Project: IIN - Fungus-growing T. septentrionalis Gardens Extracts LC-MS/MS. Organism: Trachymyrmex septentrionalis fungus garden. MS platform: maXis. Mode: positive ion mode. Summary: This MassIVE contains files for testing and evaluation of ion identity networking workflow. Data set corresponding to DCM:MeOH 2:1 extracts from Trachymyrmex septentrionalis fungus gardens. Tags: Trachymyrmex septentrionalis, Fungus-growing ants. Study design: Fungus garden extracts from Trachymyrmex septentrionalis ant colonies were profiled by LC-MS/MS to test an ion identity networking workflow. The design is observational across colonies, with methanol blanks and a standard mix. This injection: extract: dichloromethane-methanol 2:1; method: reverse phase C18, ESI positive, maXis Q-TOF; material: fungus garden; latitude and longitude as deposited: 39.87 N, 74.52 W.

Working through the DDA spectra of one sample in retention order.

Spectrum(Spectrum="F1", PrecursorCharge="1+", PrecMz=533.3102, RtSec=264, mz_array=np.array([171.1122, 177.1269, 185.1343, 187.1473, 199.1080, 217.1184, 219.1369, 451.2858, 469.2943, 487.3079]), intensity_array=np.array([0.40, 0.41, 0.83, 1.00, 0.37, 0.37, 0.56, 0.48, 0.54, 0.52]), assignment=["", "C12H17O+", "", "C14H19+", "", "", "C14H19O2+", "C29H39O4+", "C29H41O5+", "C29H43O6+"])
Assignment: Ion C30H45O8+, likely [M+H]+ of C30H44O8; structure open.

Spectrum(Spectrum="F2", PrecursorCharge="1+", PrecMz=681.3821, RtSec=264, mz_array=np.array([161.1368, 187.1513, 205.1605, 213.1641, 249.1476, 371.2526, 409.3091, 437.3120, 455.3167, 473.3229]), intensity_array=np.array([0.39, 0.33, 0.33, 0.34, 0.83, 0.37, 0.62, 0.53, 1.00, 0.53]), assignment=["", "", "", "C16H21+", "C15H21O3+", "", "C28H41O2+", "C22H45O8+", "C29H43O4+", "C29H45O5+"])
Assignment: The ion is C36H57O12+.
Ranked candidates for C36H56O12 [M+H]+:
Suavissimoside R1, CC1CCC2(C(=O)OC3OC(CO)C(O)C(O)C3O)CCC3(C)C(=CCC4C5(C)CC(O)C(O)C(C)(C(=O)O)C5CCC43C)C2C1(C)O (8%)
Tenuifolin, CC1(C)CCC2(C(=O)O)CCC3(CO)C(=CCC4C5(C)CC(O)C(OC6OC(CO)C(O)C(O)C6O)C(C)(C(=O)O)C5CCC43C)C2C1 (5%)
not listed (87%)

Spectrum(Spectrum="F3", PrecursorCharge="1+", PrecMz=471.3445, RtSec=321, mz_array=np.array([119.0874, 133.1021, 145.1023, 147.1146, 161.1370, 187.1493, 189.1664, 201.1638, 203.1857, 205.1593]), intensity_array=np.array([0.43, 0.44, 0.54, 0.41, 0.40, 0.71, 0.61, 0.68, 0.54, 1.00]), assignment=["", "C10H13+", "C11H13+", "", "", "C14H19+", "", "C15H21+", "", "C14H21O+"])
Assignment: The ion is C30H47O4+. Class: Prenol lipids.

Spectrum(Spectrum="F4", PrecursorCharge="1+", PrecMz=299.1997, RtSec=343, mz_array=np.array([122.1080, 133.1015, 159.1159, 169.0986, 173.1317, 174.1374, 197.1338, 210.1396, 211.1495, 253.1941]), intensity_array=np.array([0.23, 0.25, 0.30, 0.29, 0.22, 0.25, 0.30, 0.23, 0.63, 1.00]), assignment=["", "C10H13+", "C12H15+", "", "C13H17+", "", "C15H17+", "", "C16H19+", "C19H25+"])
Assignment: The ion is C20H27O2+.
Ranked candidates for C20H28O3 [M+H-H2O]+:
CC(C)c1ccc2c(c1)C(O)CC1C(C)(C(=O)O)CCCC21C (10%)
not listed (90%)

Spectrum(Spectrum="F5", PrecursorCharge="1+", PrecMz=469.3305, RtSec=389, mz_array=np.array([175.1477, 187.1509, 189.1639, 205.1575, 217.1581, 233.1536, 235.1670, 271.2007, 423.3234, 469.3286]), intensity_array=np.array([0.13, 0.09, 0.29, 0.12, 0.10, 0.23, 0.08, 0.10, 0.32, 1.00]), assignment=["C13H19+", "", "C14H21+", "C14H21O+", "C15H21O+", "C15H21O2+", "", "", "C29H43O2+", "precursor"])
Assignment: The ion is C30H45O4+. Class: Prenol lipids.

Spectrum(Spectrum="F6", PrecursorCharge="1+", PrecMz=301.2157, RtSec=395, mz_array=np.array([105.0705, 117.0704, 119.0880, 123.1179, 131.0856, 133.1013, 134.1035, 147.1174, 199.1469, 255.2081]), intensity_array=np.array([0.17, 0.13, 0.13, 0.16, 0.25, 1.00, 0.17, 0.23, 0.35, 0.17]), assignment=["C8H9+", "C9H9+", "", "C9H15+", "C10H11+", "C10H13+", "", "C11H15+", "C15H19+", ""])
Assignment: The ion is C20H29O2+. Class: Prenol lipids.

Spectrum(Spectrum="F7", PrecursorCharge="1+", PrecMz=524.3721, RtSec=396, mz_array=np.array([104.1056, 109.0982, 135.0404, 163.0127, 181.0742, 184.0726, 371.1855, 381.2172, 383.2809, 506.3589]), intensity_array=np.array([0.30, 0.11, 0.12, 0.11, 0.10, 1.00, 0.16, 0.10, 0.10, 0.12]), assignment=["C5H14NO+", "", "", "", "", "C5H15NO4P+", "", "", "", "C26H53NO6P+"])
Assignment: [M+H]+ of LPC 18:0, C26H54NO7P (rule-based lipid annotation).

Spectrum(Spectrum="F8", PrecursorCharge="1+", PrecMz=255.2102, RtSec=399, mz_array=np.array([128.0623, 131.0848, 132.0852, 143.0856, 144.0901, 173.1311, 174.1343, 185.1309, 186.1325, 199.1501]), intensity_array=np.array([0.07, 0.89, 0.11, 0.35, 0.08, 1.00, 0.18, 0.75, 0.09, 0.07]), assignment=["", "C10H11+", "", "C11H11+", "", "C13H17+", "", "C14H17+", "", ""])
Assignment: The ion is C19H27+.
Ranked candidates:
18-Norabieta-8,11,13-trien-4-ol, CC(C)c1ccc2c(c1)CCC1C(C)(O)CCCC21C as [M+H-H2O]+ (16%)
CC1=CCCC2(C)c3ccc(C(C)C)cc3CCC12 as [M+H]+ (in silico) (6%)
CC1=CCC2(C)c3ccc(C(C)C)cc3CCC2C1 as [M+H]+ (4%)
not listed (74%)

Spectrum(Spectrum="F9", PrecursorCharge="1+", PrecMz=371.2883, RtSec=414, mz_array=np.array([95.0849, 109.1002, 121.0982, 136.1114, 137.0929, 155.1072, 164.1079, 182.1196, 200.1268, 201.1324]), intensity_array=np.array([0.30, 0.23, 0.23, 1.00, 0.39, 0.68, 0.70, 0.54, 0.47, 0.21]), assignment=["C7H11+", "C8H13+", "C4H13N2O2+", "C9H14N+", "C4H13N2O3+", "C9H15O2+", "C10H14NO+", "", "C10H18NO3+", ""])
Assignment: The ion is C20H39N2O4+.

Spectrum(Spectrum="F10", PrecursorCharge="1+", PrecMz=487.3415, RtSec=429, mz_array=np.array([135.1151, 165.0773, 285.1865, 286.1891, 410.3191, 423.3247, 469.3304, 470.3387, 471.4023, 485.1140]), intensity_array=np.array([0.15, 0.17, 0.15, 0.16, 0.14, 0.33, 1.00, 0.37, 0.14, 0.15]), assignment=["", "", "C19H25O2+", "", "", "C29H43O2+", "C30H45O4+", "", "", ""])
Assignment: The ion is C30H47O5+.

Spectrum(Spectrum="F11", PrecursorCharge="1+", PrecMz=441.3701, RtSec=467, mz_array=np.array([121.1003, 123.1188, 133.1011, 135.1160, 137.1314, 149.1323, 159.1190, 201.1644, 219.1729, 315.2273]), intensity_array=np.array([0.71, 0.75, 0.37, 0.53, 0.44, 1.00, 0.36, 0.75, 0.51, 0.54]), assignment=["C9H13+", "", "C10H13+", "C10H15+", "C10H17+", "C11H17+", "", "C15H21+", "C15H23O+", ""])
Assignment: The ion is C30H49O2+.

Spectrum(Spectrum="F12", PrecursorCharge="1+", PrecMz=653.2970, RtSec=491, mz_array=np.array([479.2478, 507.2768, 551.2677, 561.2501, 564.2764, 565.2820, 566.2897, 567.2928, 593.2740, 653.2979]), intensity_array=np.array([0.15, 0.11, 0.18, 0.12, 0.11, 0.25, 1.00, 0.37, 0.16, 0.41]), assignment=["", "", "C33H35N4O4+", "C34H33N4O4+", "C36H38NO5+", "C34H37N4O4+", "", "", "C35H37N4O5+", ""])
Assignment: Ion C37H41N4O7+, likely [M+H]+ of C37H40N4O7; structure open. Class: Tetrapyrroles and derivatives.
Ranked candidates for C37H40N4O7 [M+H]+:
C=Cc1c(C)c2cc3nc(c4c5nc(cc6[nH]c(cc1[nH]2)c(C)c6CC)C(C)=C5C(=O)OC4(OC)C(=O)OC)C(CCC(=O)OC)C3C (15%)
C=Cc1c(C)c2cc3nc(c(C(=O)C(=O)OC)c4nc(cc5[nH]c(cc1[nH]2)c(C)c5CC)C(C)=C4C(=O)OC)C(CCC(=O)OC)C3C (in silico) (5%)
not listed (80%)

Spectrum(Spectrum="F13", PrecursorCharge="1+", PrecMz=637.3020, RtSec=497, mz_array=np.array([535.2747, 545.2562, 546.2603, 563.2595, 564.2721, 573.2512, 574.2512, 605.2778, 606.2805, 637.3018]), intensity_array=np.array([0.17, 1.00, 0.35, 0.14, 0.08, 0.30, 0.13, 0.52, 0.15, 0.61]), assignment=["", "C34H33N4O3+", "", "", "C36H38NO5+", "C35H33N4O4+", "", "C36H37N4O5+", "", "precursor"])
Assignment: Ion C37H41N4O6+, likely [M+H]+ of C37H40N4O6; structure open.
Ranked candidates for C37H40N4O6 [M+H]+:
C=Cc1c(C)c2cc3[nH]c(cc4nc(c(CC(=O)OC)c5nc(cc1[nH]2)C(C)=C5C(=O)OC)C(CCC(=O)OC)C4C)c(C)c3C=C (33%)
C=Cc1cc2cc3[nH]c(cc4nc(cc5nc(cc1[nH]2)C(C)=C5CCC(=O)OC)C(CCC(=O)OC)=C4C)c(C)c3CCC(=O)OC (3%)
not listed (64%)

Spectrum(Spectrum="F14", PrecursorCharge="1+", PrecMz=732.5599, RtSec=502, mz_array=np.array([262.2534, 263.2413, 280.2616, 298.2722, 534.4882, 552.4994, 553.4988, 570.5146, 672.4486, 673.4470]), intensity_array=np.array([0.42, 0.14, 0.53, 0.19, 0.18, 1.00, 0.31, 0.19, 0.13, 0.12]), assignment=["C18H32N+", "", "C18H34NO+", "C18H36NO2+", "C34H64NO3+", "C34H66NO4+", "C38H65O2+", "", "", ""])
Assignment: Ion C40H78NO10+, likely [M+H]+ of C40H77NO10; structure open.

Spectrum(Spectrum="F15", PrecursorCharge="1+", PrecMz=417.3360, RtSec=540, mz_array=np.array([123.0436, 137.0613, 149.0941, 151.0464, 151.0751, 153.0555, 179.0684, 189.0883, 193.0860, 207.1019]), intensity_array=np.array([0.09, 0.11, 0.07, 0.05, 0.27, 1.00, 0.10, 0.10, 0.21, 0.06]), assignment=["C7H7O2+", "", "", "", "C9H11O2+", "C8H9O3+", "", "", "C11H13O3+", "C12H15O3+"])
Assignment: The ion is C27H45O3+.

Spectrum(Spectrum="F16", PrecursorCharge="1+", PrecMz=893.7583, RtSec=550, mz_array=np.array([163.1123, 165.0902, 166.0928, 205.1210, 219.1351, 289.2139, 411.3580, 429.3689, 430.3723, 431.3784]), intensity_array=np.array([0.07, 0.31, 0.04, 0.04, 0.03, 0.03, 0.02, 1.00, 0.33, 0.05]), assignment=["C11H15O+", "C10H13O2+", "", "", "", "", "", "C29H49O2+", "", ""])
Assignment: The ion is C58H101O6+.
